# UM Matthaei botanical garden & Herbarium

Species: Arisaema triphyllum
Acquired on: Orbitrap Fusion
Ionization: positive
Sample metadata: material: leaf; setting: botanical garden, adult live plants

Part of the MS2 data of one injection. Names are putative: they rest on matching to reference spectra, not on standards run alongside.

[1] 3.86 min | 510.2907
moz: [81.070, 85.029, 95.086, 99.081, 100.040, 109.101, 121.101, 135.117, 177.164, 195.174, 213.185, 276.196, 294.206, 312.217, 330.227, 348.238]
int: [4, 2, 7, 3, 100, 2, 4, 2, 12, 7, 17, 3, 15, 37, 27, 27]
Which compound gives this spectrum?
The ion is C23H44NO11+. Class: Fatty Acyls.
Fragment ions: m/z 348.238 C17H34NO6+; m/z 330.227 C17H32NO5+; m/z 312.217 C17H30NO4+; m/z 213.185 C13H25O2+; m/z 195.174 C13H23O+; m/z 177.164 C13H21+; m/z 121.101 C9H13+; m/z 100.040 C4H6NO2+; m/z 95.086 C7H11+; m/z 81.070 C6H9+

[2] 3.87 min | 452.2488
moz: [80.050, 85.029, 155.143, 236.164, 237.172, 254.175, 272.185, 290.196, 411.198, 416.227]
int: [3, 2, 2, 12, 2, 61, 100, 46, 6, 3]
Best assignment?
The ion is C20H38NO10+. Class: Fatty Acyls.
Fragment ions: m/z 290.196 C14H28NO5+; m/z 272.185 C14H26NO4+; m/z 254.175 C14H24NO3+; m/z 236.164 C14H22NO2+

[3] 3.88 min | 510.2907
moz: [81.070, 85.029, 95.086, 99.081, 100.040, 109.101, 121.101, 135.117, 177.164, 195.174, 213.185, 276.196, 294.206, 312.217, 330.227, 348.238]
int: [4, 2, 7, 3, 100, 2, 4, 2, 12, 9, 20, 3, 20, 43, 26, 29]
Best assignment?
The ion is C23H44NO11+. Class: Fatty Acyls.
Fragment ions: m/z 348.238 C17H34NO6+; m/z 330.227 C17H32NO5+; m/z 312.217 C17H30NO4+; m/z 213.185 C13H25O2+; m/z 195.174 C13H23O+; m/z 177.164 C13H21+; m/z 121.101 C9H13+; m/z 100.040 C4H6NO2+; m/z 95.086 C7H11+

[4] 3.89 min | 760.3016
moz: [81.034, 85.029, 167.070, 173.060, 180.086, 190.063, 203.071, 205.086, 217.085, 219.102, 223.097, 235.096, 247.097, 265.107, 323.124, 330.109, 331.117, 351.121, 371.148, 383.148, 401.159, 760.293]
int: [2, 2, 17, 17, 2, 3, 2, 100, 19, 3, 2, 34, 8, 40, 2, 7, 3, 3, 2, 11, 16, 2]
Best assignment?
[M+NH4]+, C34H46O18, COc1cc(C2OCC3C(c4cc(OC)c(OC5OC(CO)C(O)C(O)C5O)c(OC)c4)OCC23)cc(OC)c1OC1OC(CO)C(O)C(O)C1O, Eleutheroside E [level 2] No standard was run, so an isomer is possible. Belongs to Lignans, neolignans and related compounds > Lignan glycosides.
Fragment ions: m/z 401.159 C22H25O7+; m/z 383.148 C22H23O6+; m/z 371.148 C21H23O6+; m/z 351.121 C21H19O5+; m/z 331.117 C18H19O6+; m/z 265.107 C14H17O5+; m/z 247.097 C14H15O4+; m/z 235.096 C13H15O4+; m/z 219.102 C13H15O3+; m/z 217.085 C13H13O3+; m/z 205.086 C12H13O3+; m/z 203.071 C12H11O3+; m/z 173.060 C11H9O2+; m/z 167.070 C9H11O3+

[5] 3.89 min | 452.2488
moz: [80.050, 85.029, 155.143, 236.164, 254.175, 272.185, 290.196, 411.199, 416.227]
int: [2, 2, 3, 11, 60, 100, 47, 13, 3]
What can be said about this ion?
The ion is C20H38NO10+. Class: Fatty Acyls.
Fragment ions: m/z 290.196 C14H28NO5+; m/z 272.185 C14H26NO4+; m/z 254.175 C14H24NO3+; m/z 236.164 C14H22NO2+
